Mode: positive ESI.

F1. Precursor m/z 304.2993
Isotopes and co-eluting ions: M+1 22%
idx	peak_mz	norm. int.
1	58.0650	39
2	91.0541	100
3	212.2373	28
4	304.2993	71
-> [M]+ of C21H38N: Benzododecinium, CCCCCCCCCCCC[N+](C)(C)Cc1ccccc1, or an isomer much like it. Likely class: Benzene and substituted derivatives. Elutes at 386 s. CE 50.
Ranked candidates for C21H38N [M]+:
  Benzododecinium, CCCCCCCCCCCC[N+](C)(C)Cc1ccccc1, p=97%
  other, p=3%
Peak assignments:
  m/z 58.0650 C3H8N+
  m/z 91.0541 C7H7+
  m/z 212.2373 C14H30N+ loss of C7H8
  m/z 304.2993 C21H38N+ precursor

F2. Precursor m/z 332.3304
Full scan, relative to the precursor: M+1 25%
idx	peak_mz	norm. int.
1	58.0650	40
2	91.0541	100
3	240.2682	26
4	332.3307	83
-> [M]+ of C23H42N: Benzyl-dimethyl-tetradecylammonium, CCCCCCCCCCCCCC[N+](C)(C)Cc1ccccc1, or an isomer much like it. Likely class: Benzene and substituted derivatives. Elutes at 389 s. CE 50.
Ranked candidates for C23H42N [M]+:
  Benzyl-dimethyl-tetradecylammonium, CCCCCCCCCCCCCC[N+](C)(C)Cc1ccccc1, p=97%
  other, p=3%
Peak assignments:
  m/z 58.0650 C3H8N+
  m/z 91.0541 C7H7+
  m/z 240.2682 C16H34N+ loss of C7H8
  m/z 332.3307 C23H42N+ precursor

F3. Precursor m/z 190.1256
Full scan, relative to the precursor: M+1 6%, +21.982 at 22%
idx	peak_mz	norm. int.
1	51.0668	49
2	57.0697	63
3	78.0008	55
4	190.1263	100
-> The ion is C9H20NOS+. Elutes at 388 s. CE 50.
Peak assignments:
  m/z 57.0697 C4H9+
  m/z 78.0008 CH4NOS+
  m/z 190.1263 C9H20NOS+ precursor

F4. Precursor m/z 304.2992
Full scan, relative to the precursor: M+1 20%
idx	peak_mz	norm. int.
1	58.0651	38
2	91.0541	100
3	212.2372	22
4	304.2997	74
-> [M]+ of C21H38N: Benzododecinium, CCCCCCCCCCCC[N+](C)(C)Cc1ccccc1, or an isomer much like it. Likely class: Benzene and substituted derivatives. Elutes at 390 s. CE 50.
Ranked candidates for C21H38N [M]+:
  Benzododecinium, CCCCCCCCCCCC[N+](C)(C)Cc1ccccc1, p=97%
  other, p=3%
Peak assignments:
  m/z 58.0651 C3H8N+
  m/z 91.0541 C7H7+
  m/z 212.2372 C14H30N+ loss of C7H8
  m/z 304.2997 C21H38N+ precursor

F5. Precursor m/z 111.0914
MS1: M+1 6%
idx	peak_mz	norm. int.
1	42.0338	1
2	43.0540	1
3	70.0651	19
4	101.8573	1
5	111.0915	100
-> The ion is C6H11N2+. Elutes at 389 s. CE 50.
Peak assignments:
  m/z 42.0338 C2H4N+ loss of C4H7N
  m/z 43.0540 C3H7+ loss of C3H4N2
  m/z 70.0651 C4H8N+ loss of C2H3N
  m/z 111.0915 C6H11N2+ precursor

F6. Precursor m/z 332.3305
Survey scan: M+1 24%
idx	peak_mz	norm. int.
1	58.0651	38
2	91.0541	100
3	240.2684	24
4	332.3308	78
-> The ion is C23H42N+. Elutes at 385 s. CE 50.
Peak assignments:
  m/z 58.0651 C3H8N+
  m/z 91.0541 C7H7+
  m/z 240.2684 C16H34N+ loss of C7H8
  m/z 332.3308 C23H42N+ precursor

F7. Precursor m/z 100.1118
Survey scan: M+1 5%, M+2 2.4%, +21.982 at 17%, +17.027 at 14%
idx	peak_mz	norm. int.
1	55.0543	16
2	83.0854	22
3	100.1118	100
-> The ion is C6H14N+. Elutes at 384 s. CE 50.
Peak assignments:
  m/z 55.0543 C4H7+ loss of C2H7N
  m/z 83.0854 C6H11+ loss of NH3
  m/z 100.1118 C6H14N+ precursor

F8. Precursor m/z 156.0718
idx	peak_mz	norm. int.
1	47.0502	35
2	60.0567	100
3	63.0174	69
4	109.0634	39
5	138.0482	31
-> Unknown. Elutes at 385 s. CE 50.

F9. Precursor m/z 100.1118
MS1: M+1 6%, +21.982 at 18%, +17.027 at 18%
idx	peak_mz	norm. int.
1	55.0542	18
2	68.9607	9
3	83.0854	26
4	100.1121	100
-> The ion is C6H14N+. Elutes at 388 s. CE 50.
Peak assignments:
  m/z 55.0542 C4H7+ loss of C2H7N
  m/z 83.0854 C6H11+ loss of NH3
  m/z 100.1121 C6H14N+ precursor

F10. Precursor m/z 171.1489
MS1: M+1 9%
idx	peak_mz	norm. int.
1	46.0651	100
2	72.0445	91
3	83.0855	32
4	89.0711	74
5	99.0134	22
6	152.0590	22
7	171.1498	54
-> C9H18N2O, seen as [M+H]+; assigned to 3-Cyclohexyl-1,1-dimethylurea, CN(C)C(=O)NC1CCCCC1. Likely class: Organic carbonic acids and derivatives. Elutes at 387 s. CE 50.
Ranked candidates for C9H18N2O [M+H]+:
  3-Cyclohexyl-1,1-dimethylurea, CN(C)C(=O)NC1CCCCC1, p=90%
  other, p=10%
Peak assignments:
  m/z 46.0651 C2H8N+
  m/z 72.0445 C3H6NO+ loss of C6H13N
  m/z 83.0855 C6H11+ loss of C3H8N2O
  m/z 89.0711 C3H9N2O+ loss of C6H10
  m/z 171.1498 C9H19N2O+ precursor

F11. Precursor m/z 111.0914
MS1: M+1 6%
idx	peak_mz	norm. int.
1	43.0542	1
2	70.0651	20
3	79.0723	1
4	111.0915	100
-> The ion is C6H11N2+. Elutes at 385 s. CE 50.
Peak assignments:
  m/z 43.0542 C3H7+ loss of C3H4N2
  m/z 70.0651 C4H8N+ loss of C2H3N
  m/z 111.0915 C6H11N2+ precursor

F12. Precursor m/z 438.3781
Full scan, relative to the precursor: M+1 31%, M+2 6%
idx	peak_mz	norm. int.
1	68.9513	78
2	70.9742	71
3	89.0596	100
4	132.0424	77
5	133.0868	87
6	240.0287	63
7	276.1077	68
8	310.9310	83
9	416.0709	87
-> Unknown. Elutes at 384 s. CE 50.

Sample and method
Mass spectrometer: Thermo Orbitrap Exploris 240
Run type: blank
Title: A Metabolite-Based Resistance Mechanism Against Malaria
